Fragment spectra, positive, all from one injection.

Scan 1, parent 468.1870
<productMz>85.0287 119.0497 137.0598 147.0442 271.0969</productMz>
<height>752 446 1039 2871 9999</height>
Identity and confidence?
Likely formula C22H26O10 ([M+NH4]+, ion C22H30NO10+). It comes off at 6.7 min.
Candidates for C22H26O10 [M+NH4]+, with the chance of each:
  COc1cc(CCc2cccc(O)c2C(=O)O)ccc1OC1OC(CO)C(O)C(O)C1O (in silico): 0.10
  COc1cc(CCc2cccc(OC3OC(CO)C(O)C(O)C3O)c2C(=O)O)ccc1O (in silico): 0.07
  other: 0.83
Peak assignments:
  271.0969 C16H15O4+
  147.0442 C9H7O2+
  137.0598 C8H9O2+
  119.0497 C8H7O+
  85.0287 C4H5O2+

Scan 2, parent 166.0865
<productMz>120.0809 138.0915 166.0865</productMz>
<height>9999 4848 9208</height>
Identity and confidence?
Composition C9H12NO2+; not identified further. Likely class: Pyridines and derivatives. It comes off at 6.7 min.
Peak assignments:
  166.0865 C9H12NO2+ (precursor)
  138.0915 C8H12NO+ (CO lost)
  120.0809 C8H10N+ (CH2O2 lost)

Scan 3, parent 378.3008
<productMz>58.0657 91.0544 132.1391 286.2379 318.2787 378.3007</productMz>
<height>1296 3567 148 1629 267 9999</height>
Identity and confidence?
Composition C23H40NO3+; not identified further. It comes off at 7.0 min.
Peak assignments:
  378.3007 C23H40NO3+ (precursor)
  318.2787 C21H36NO+ (C2H4O2 lost)
  286.2379 C16H32NO3+ (C7H8 lost)
  132.1391 C7H18NO+
  91.0544 C7H7+
  58.0657 C3H8N+

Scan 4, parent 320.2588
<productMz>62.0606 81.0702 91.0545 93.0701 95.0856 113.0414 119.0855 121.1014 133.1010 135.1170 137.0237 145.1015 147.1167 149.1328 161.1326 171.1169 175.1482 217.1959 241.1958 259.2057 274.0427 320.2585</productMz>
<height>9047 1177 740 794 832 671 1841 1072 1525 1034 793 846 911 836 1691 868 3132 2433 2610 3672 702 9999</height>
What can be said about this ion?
Fragments are those of a N-acylethanolamine. Mass fits NAE 18:4, C20H33NO2, as [M+H]+. It comes off at 7.1 min.
Peak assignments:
  320.2585 C20H34NO2+ (precursor)
  259.2057 C18H27O+ (C2H7NO lost)
  241.1958 C18H25+ (C2H9NO2 lost)
  217.1959 C16H25+
  175.1482 C13H19+
  171.1169 C13H15+
  161.1326 C12H17+
  149.1328 C11H17+
  147.1167 C11H15+
  145.1015 C11H13+
  135.1170 C10H15+
  133.1010 C10H13+
  121.1014 C9H13+
  119.0855 C9H11+
  95.0856 C7H11+
  93.0701 C7H9+
  91.0545 C7H7+
  81.0702 C6H9+
  62.0606 C2H8NO+

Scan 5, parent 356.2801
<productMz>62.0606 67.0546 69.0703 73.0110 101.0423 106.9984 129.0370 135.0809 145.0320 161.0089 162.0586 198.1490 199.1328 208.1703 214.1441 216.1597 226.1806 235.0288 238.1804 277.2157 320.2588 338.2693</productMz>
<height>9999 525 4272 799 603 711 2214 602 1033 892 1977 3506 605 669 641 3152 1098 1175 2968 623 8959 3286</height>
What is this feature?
Likely formula C20H37NO4 ([M+H]+, ion C20H38NO4+). It comes off at 7.1 min.
Peak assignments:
  338.2693 C20H36NO3+ (H2O lost)
  320.2588 C20H34NO2+ (2 H2O lost)
  277.2157 C18H29O2+ (C2H9NO2 lost)
  238.1804 C14H24NO2+
  226.1806 C13H24NO2+
  216.1597 C11H22NO3+
  214.1441 C11H20NO3+
  208.1703 C13H22NO+
  199.1328 C11H19O3+
  198.1490 C11H20NO2+
  135.0809 C9H11O+
  69.0703 C5H9+
  67.0546 C5H7+
  62.0606 C2H8NO+

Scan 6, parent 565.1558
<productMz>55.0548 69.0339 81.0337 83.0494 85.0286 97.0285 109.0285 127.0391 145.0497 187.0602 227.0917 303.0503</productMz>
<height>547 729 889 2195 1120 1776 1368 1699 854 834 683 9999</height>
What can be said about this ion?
Composition C26H29O14+; not identified further. Likely class: Flavonoids. It comes off at 7.1 min.
Peak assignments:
  303.0503 C15H11O7+
  227.0917 C11H15O5+
  187.0602 C8H11O5+
  145.0497 C6H9O4+
  127.0391 C6H7O3+
  109.0285 C6H5O2+
  97.0285 C5H5O2+
  85.0286 C4H5O2+
  83.0494 C5H7O+
  81.0337 C5H5O+
  69.0339 C4H5O+
  55.0548 C4H7+

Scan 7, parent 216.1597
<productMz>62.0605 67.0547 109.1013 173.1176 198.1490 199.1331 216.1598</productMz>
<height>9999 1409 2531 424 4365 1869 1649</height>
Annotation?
Composition C11H22NO3+; not identified further. Likely class: Organonitrogen compounds. Possibly formed in the source. It comes off at 7.1 min.
Peak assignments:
  216.1598 C11H22NO3+ (precursor)
  199.1331 C11H19O3+ (NH3 lost)
  198.1490 C11H20NO2+ (H2O lost)
  173.1176 C9H17O3+ (C2H5N lost)
  109.1013 C8H13+
  67.0547 C5H7+
  62.0605 C2H8NO+

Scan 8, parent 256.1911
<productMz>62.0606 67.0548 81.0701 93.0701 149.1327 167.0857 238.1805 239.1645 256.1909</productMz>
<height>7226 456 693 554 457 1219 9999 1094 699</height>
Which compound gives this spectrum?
Composition C14H26NO3+; not identified further. It comes off at 7.2 min.
Peak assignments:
  256.1909 C14H26NO3+ (precursor)
  239.1645 C14H23O3+ (NH3 lost)
  238.1805 C14H24NO2+ (H2O lost)
  149.1327 C11H17+
  93.0701 C7H9+
  81.0701 C6H9+
  67.0548 C5H7+
  62.0606 C2H8NO+

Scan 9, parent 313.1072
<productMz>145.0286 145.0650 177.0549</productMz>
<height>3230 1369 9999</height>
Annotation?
Composition C18H17O5+; not identified further. It comes off at 7.2 min.
Peak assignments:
  177.0549 C10H9O3+
  145.0650 C10H9O+
  145.0286 C9H5O2+

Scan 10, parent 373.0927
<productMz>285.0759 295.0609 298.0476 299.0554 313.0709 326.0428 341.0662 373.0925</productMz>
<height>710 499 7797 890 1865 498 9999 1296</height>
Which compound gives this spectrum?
Likely formula C19H16O8 ([M+H]+, ion C19H17O8+). It comes off at 7.2 min.
Peak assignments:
  373.0925 C19H17O8+ (precursor)
  341.0662 C18H13O7+ (CH4O lost)
  313.0709 C17H13O6+ (C2H4O2 lost)
  299.0554 C16H11O6+ (C3H6O2 lost)
  298.0476 C16H10O6+•
  295.0609 C17H11O5+ (C2H6O3 lost)
  285.0759 C16H13O5+ (C3H4O3 lost)

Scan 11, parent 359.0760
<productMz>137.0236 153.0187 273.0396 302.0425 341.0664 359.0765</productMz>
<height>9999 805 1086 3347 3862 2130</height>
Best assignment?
Composition C18H15O8+; not identified further. It comes off at 7.3 min.
Peak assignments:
  359.0765 C18H15O8+ (precursor)
  341.0664 C18H13O7+ (H2O lost)
  302.0425 C15H10O7+•
  273.0396 C14H9O6+ (C4H6O2 lost)
  153.0187 C7H5O4+
  137.0236 C7H5O3+

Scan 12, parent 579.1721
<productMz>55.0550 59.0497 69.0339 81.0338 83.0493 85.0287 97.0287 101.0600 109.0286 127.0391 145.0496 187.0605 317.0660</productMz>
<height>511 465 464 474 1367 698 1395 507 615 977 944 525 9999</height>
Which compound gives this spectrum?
Likely formula C27H30O14 ([M+H]+, ion C27H31O14+). It comes off at 7.4 min.
Peak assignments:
  317.0660 C16H13O7+
  187.0605 C8H11O5+
  145.0496 C6H9O4+
  127.0391 C6H7O3+
  109.0286 C6H5O2+
  101.0600 C5H9O2+
  97.0287 C5H5O2+
  85.0287 C4H5O2+
  83.0493 C5H7O+
  81.0338 C5H5O+
  69.0339 C4H5O+
  59.0497 C3H7O+
  55.0550 C4H7+

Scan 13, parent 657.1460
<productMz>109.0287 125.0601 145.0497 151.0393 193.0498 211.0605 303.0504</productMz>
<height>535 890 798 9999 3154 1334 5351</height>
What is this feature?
Composition C31H29O16+; not identified further. Likely class: Flavonoids. It comes off at 7.5 min.
Peak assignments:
  303.0504 C15H11O7+
  211.0605 C10H11O5+
  193.0498 C10H9O4+
  151.0393 C8H7O3+
  145.0497 C6H9O4+
  125.0601 C7H9O2+
  109.0287 C6H5O2+

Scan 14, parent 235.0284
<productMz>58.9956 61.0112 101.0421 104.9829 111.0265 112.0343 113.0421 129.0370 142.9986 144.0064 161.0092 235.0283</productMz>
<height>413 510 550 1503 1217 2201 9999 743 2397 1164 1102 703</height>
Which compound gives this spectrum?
Composition C9H15OS3+; not identified further. It comes off at 7.5 min.
Candidates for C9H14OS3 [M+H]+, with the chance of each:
  Ajoene, C=CCSSC=CC[S+]([O-])CC=C: 0.30
  other: 0.70
Peak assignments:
  235.0283 C9H15OS3+ (precursor)
  161.0092 C6H9OS2+ (C3H6S lost)
  142.9986 C6H7S2+ (C3H8OS lost)
  129.0370 C6H9OS+
  113.0421 C6H9S+
  111.0265 C6H7S+
  104.9829 C3H5S2+
  101.0421 C5H9S+
  61.0112 C2H5S+
  58.9956 C2H3S+

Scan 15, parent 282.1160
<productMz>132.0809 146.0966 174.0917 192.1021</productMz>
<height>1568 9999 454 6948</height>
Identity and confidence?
Composition C14H20NO3S+; not identified further. Likely class: Carboxylic acids and derivatives. It comes off at 7.6 min.
Peak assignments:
  192.1021 C11H14NO2+ (C3H6OS lost)
  174.0917 C11H12NO+
  146.0966 C10H12N+
  132.0809 C9H10N+

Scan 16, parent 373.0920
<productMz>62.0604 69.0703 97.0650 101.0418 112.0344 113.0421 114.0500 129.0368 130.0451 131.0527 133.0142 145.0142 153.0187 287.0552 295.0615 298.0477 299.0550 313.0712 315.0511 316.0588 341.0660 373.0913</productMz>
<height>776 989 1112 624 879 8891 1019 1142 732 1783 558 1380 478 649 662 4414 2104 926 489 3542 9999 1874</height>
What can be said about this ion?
Composition C19H17O8+; not identified further. It comes off at 7.7 min.
Peak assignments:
  373.0913 C19H17O8+ (precursor)
  341.0660 C18H13O7+ (CH4O lost)
  316.0588 C16H12O7+•
  315.0511 C16H11O7+ (C3H6O lost)
  313.0712 C17H13O6+ (C2H4O2 lost)
  299.0550 C16H11O6+ (C3H6O2 lost)
  298.0477 C16H10O6+•
  295.0615 C17H11O5+ (C2H6O3 lost)
  287.0552 C15H11O6+ (C4H6O2 lost)
  153.0187 C7H5O4+
  145.0142 C5H5O5+
  133.0142 C4H5O5+
  97.0650 C6H9O+
  69.0703 C5H9+

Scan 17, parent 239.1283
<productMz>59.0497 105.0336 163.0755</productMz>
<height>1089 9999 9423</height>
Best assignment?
Likely formula C13H18O4 ([M+H]+, ion C13H19O4+). Likely class: Benzene and substituted derivatives. It comes off at 7.7 min.
Peak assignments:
  163.0755 C10H11O2+ (C3H8O2 lost)
  105.0336 C7H5O+
  59.0497 C3H7O+

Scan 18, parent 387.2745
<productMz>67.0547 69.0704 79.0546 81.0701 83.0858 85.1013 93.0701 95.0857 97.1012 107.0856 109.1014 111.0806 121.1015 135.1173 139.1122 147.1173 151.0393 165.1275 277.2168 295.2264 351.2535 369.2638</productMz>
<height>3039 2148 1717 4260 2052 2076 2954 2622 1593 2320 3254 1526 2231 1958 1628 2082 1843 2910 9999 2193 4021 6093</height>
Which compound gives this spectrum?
Likely formula C21H38O6 ([M+H]+, ion C21H39O6+). It comes off at 7.7 min.
Peak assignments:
  369.2638 C21H37O5+ (H2O lost)
  351.2535 C21H35O4+ (2 H2O lost)
  295.2264 C18H31O3+ (C3H8O3 lost)
  277.2168 C18H29O2+
  165.1275 C11H17O+
  151.0393 C8H7O3+
  147.1173 C11H15+
  139.1122 C9H15O+
  135.1173 C10H15+
  121.1015 C9H13+
  111.0806 C7H11O+
  109.1014 C8H13+
  107.0856 C8H11+
  97.1012 C7H13+
  95.0857 C7H11+
  93.0701 C7H9+
  85.1013 C6H13+
  83.0858 C6H11+
  81.0701 C6H9+
  79.0546 C6H7+
  69.0704 C5H9+
  67.0547 C5H7+

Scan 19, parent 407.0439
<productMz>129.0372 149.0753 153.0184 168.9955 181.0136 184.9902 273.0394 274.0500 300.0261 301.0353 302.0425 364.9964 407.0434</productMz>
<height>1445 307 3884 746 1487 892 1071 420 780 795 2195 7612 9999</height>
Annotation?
Best formula C18H14O9S as [M+H]+; not identified further. It comes off at 7.8 min.
Peak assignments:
  407.0434 C18H15O9S+ (precursor)
  364.9964 C15H9O9S+ (C3H6 lost)
  302.0425 C15H10O7+•
  301.0353 C15H9O7+
  300.0261 C15H8O7+•
  273.0394 C14H9O6+
  184.9902 C7H5O4S+
  181.0136 C8H5O5+
  168.9955 C7H5O3S+
  153.0184 C7H5O4+
  129.0372 C6H9OS+

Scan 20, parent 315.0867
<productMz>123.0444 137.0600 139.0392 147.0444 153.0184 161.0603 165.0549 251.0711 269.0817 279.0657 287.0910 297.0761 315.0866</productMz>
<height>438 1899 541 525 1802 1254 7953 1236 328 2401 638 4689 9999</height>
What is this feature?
Composition C17H15O6+; not identified further. It comes off at 7.8 min.
Peak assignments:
  315.0866 C17H15O6+ (precursor)
  297.0761 C17H13O5+ (H2O lost)
  287.0910 C16H15O5+ (CO lost)
  279.0657 C17H11O4+ (2 H2O lost)
  269.0817 C16H13O4+ (CH2O2 lost)
  251.0711 C16H11O3+ (CH2O2 + H2O lost)
  165.0549 C9H9O3+
  161.0603 C10H9O2+
  153.0184 C7H5O4+
  147.0444 C9H7O2+
  139.0392 C7H7O3+
  137.0600 C8H9O2+
  123.0444 C7H7O2+

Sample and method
Instrument: Q Exactive
Study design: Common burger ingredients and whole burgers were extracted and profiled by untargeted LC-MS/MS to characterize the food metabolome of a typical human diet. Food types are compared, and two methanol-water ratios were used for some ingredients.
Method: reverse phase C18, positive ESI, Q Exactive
Material: Onions
Extract: methanol-water 4:1
Dataset: Burger ingredients common human diet
